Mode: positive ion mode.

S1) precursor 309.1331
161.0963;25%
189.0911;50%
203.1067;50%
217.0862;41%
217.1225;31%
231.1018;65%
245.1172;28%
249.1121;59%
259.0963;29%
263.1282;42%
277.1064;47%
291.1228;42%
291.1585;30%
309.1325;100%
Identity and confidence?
The ion is C16H21O6+. Estimated probability 1.00. Eluted at 885 s.
Annotated peaks: 309.1325 C16H21O6+ precursor | 291.1228 C16H19O5+ (loss of H2O) | 277.1064 C15H17O5+ (loss of CH4O) | 263.1282 C15H19O4+ (loss of CH2O2) | 259.0963 C15H15O4+ (loss of CH6O2) | 249.1121 C14H17O4+ (loss of C2H4O2) | 245.1172 C15H17O3+ (loss of CH2O2 + H2O) | 231.1018 C14H15O3+ (loss of C2H6O3) | 217.1225 C14H17O2+ (loss of C2H4O4) | 217.0862 C13H13O3+ (loss of C3H8O3) | 203.1067 C13H15O2+ | 189.0911 C12H13O2+ | 161.0963 C11H13O+

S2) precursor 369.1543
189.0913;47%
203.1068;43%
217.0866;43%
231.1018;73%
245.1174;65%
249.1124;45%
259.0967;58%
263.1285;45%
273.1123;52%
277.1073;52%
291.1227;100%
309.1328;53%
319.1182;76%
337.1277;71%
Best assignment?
Likely formula C18H24O8 ([M+H]+, ion C18H25O8+). Estimated probability 0.87. Eluted at 886 s.
Annotated peaks: 337.1277 C17H21O7+ (loss of CH4O) | 319.1182 C17H19O6+ (loss of CH6O2) | 309.1328 C16H21O6+ (loss of C2H4O2) | 291.1227 C16H19O5+ (loss of C2H6O3) | 277.1073 C15H17O5+ (loss of C3H8O3) | 273.1123 C16H17O4+ (loss of C2H8O4) | 263.1285 C15H19O4+ | 259.0967 C15H15O4+ | 249.1124 C14H17O4+ | 245.1174 C15H17O3+ | 231.1018 C14H15O3+ | 217.0866 C13H13O3+ | 203.1068 C13H15O2+ | 189.0913 C12H13O2+

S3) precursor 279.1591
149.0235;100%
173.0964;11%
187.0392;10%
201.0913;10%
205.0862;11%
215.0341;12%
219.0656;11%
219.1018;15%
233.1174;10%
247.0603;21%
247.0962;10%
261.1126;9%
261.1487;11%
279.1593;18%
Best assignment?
The ion is C16H23O4+. Class: Benzene and substituted derivatives. Estimated probability 1.00. Eluted at 887 s.
Annotated peaks: 279.1593 C16H23O4+ precursor | 261.1487 C16H21O3+ (loss of H2O) | 233.1174 C14H17O3+ (loss of C2H6O) | 219.1018 C13H15O3+ (loss of C3H8O) | 205.0862 C12H13O3+ (loss of C4H10O) | 201.0913 C13H13O2+ (loss of C3H10O2) | 173.0964 C12H13O+ | 149.0235 C8H5O3+
Ranked candidates for C16H22O4 [M+H]+: Dibutyl phthalate, CCCCOC(=O)c1ccccc1C(=O)OCCCC 0.20 | Octyl hydrogen phthalate, CCCCCCCCOC(=O)c1ccccc1C(=O)O 0.05 | Diisobutyl phthalate, CC(C)COC(=O)c1ccccc1C(=O)OCC(C)C 0.04 | other 0.71

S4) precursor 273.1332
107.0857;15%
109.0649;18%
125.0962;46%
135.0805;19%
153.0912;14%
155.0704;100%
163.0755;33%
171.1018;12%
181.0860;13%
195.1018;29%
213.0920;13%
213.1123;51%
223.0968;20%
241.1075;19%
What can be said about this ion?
Likely formula C13H20O6 ([M+H]+, ion C13H21O6+). Estimated probability 0.85. Eluted at 887 s.
Annotated peaks: 241.1075 C12H17O5+ (loss of CH4O) | 223.0968 C12H15O4+ (loss of CH6O2) | 213.1123 C11H17O4+ (loss of C2H4O2) | 195.1018 C11H15O3+ (loss of C2H6O3) | 181.0860 C10H13O3+ (loss of C3H8O3) | 171.1018 C9H15O3+ | 163.0755 C10H11O2+ | 155.0704 C8H11O3+ | 153.0912 C9H13O2+ | 135.0805 C9H11O+ | 125.0962 C8H13O+ | 109.0649 C7H9O+ | 107.0857 C8H11+

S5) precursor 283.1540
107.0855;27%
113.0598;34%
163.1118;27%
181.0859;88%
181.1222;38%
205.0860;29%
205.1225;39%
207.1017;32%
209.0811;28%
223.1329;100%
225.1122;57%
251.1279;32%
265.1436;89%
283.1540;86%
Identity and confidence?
The ion is C15H23O5+. Estimated probability 1.00. Eluted at 889 s.
Annotated peaks: 283.1540 C15H23O5+ precursor | 265.1436 C15H21O4+ (loss of H2O) | 251.1279 C14H19O4+ (loss of CH4O) | 225.1122 C12H17O4+ (loss of C3H6O) | 223.1329 C13H19O3+ (loss of C2H4O2) | 209.0811 C11H13O4+ (loss of C4H10O) | 207.1017 C12H15O3+ (loss of C3H8O2) | 205.1225 C13H17O2+ (loss of C2H6O3) | 205.0860 C12H13O3+ (loss of C3H10O2) | 181.1222 C11H17O2+ | 181.0859 C10H13O3+ | 163.1118 C11H15O+ | 113.0598 C6H9O2+ | 107.0855 C8H11+

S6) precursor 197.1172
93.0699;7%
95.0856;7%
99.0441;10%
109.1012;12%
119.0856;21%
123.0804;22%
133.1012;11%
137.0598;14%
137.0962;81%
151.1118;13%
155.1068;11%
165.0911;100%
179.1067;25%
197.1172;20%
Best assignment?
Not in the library, but it fragments like Methyl jasmonate (CCC=CCC1C(=O)CCC1CC(=O)OC) offset by -28.0313 = -C2H4. Ion C11H17O3+, neutral C11H16O3. The scaffold is a hypothesis. Eluted at 890 s.
Annotated peaks: 197.1172 C11H17O3+ precursor | 179.1067 C11H15O2+ (loss of H2O) | 165.0911 C10H13O2+ (loss of CH4O) | 151.1118 C10H15O+ (loss of CH2O2) | 137.0962 C9H13O+ (loss of C2H4O2) | 137.0598 C8H9O2+ (loss of C3H8O) | 133.1012 C10H13+ (loss of CH2O2 + H2O) | 123.0804 C8H11O+ (loss of C3H6O2) | 119.0856 C9H11+ (loss of C2H6O3) | 109.1012 C8H13+ (loss of C3H4O3) | 95.0856 C7H11+ | 93.0699 C7H9+

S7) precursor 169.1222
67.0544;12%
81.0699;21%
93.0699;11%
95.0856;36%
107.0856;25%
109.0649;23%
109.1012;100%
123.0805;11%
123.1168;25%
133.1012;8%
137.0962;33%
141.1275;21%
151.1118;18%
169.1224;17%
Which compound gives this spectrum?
The ion is C10H17O2+. Estimated probability 1.00. Eluted at 890 s.
Annotated peaks: 169.1224 C10H17O2+ precursor | 151.1118 C10H15O+ (loss of H2O) | 141.1275 C9H17O+ (loss of CO) | 137.0962 C9H13O+ (loss of CH4O) | 133.1012 C10H13+ (loss of 2 H2O) | 123.1168 C9H15+ (loss of CH2O2) | 123.0805 C8H11O+ (loss of C2H6O) | 109.1012 C8H13+ (loss of C2H4O2) | 109.0649 C7H9O+ (loss of C3H8O) | 107.0856 C8H11+ (loss of C2H6O2) | 95.0856 C7H11+ (loss of C3H6O2) | 93.0699 C7H9+ (loss of C3H8O2) | 81.0699 C6H9+ (loss of C4H8O2) | 67.0544 C5H7+

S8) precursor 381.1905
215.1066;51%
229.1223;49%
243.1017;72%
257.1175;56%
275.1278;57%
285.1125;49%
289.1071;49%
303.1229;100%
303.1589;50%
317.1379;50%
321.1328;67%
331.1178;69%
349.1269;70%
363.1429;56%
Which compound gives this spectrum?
Likely formula C20H28O7 ([M+H]+, ion C20H29O7+). Estimated probability 0.94. Eluted at 891 s.
Annotated peaks: 321.1328 C17H21O6+ (loss of C3H8O) | 317.1379 C18H21O5+ (loss of C2H8O2) | 303.1589 C18H23O4+ (loss of C2H6O3) | 303.1229 C17H19O5+ (loss of C3H10O2) | 285.1125 C17H17O4+ (loss of C3H12O3) | 275.1278 C16H19O4+ | 229.1223 C15H17O2+ | 215.1066 C14H15O2+

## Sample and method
Listed for the study as a whole: Synechococcus, environmental samples
MS platform: Q Exactive HF
Preparation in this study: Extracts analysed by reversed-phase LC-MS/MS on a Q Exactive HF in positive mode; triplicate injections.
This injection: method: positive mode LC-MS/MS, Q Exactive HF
Data set: DOM Interlab-LCMS 2021 - Lab24
Keywords: InterLab Study, DOM
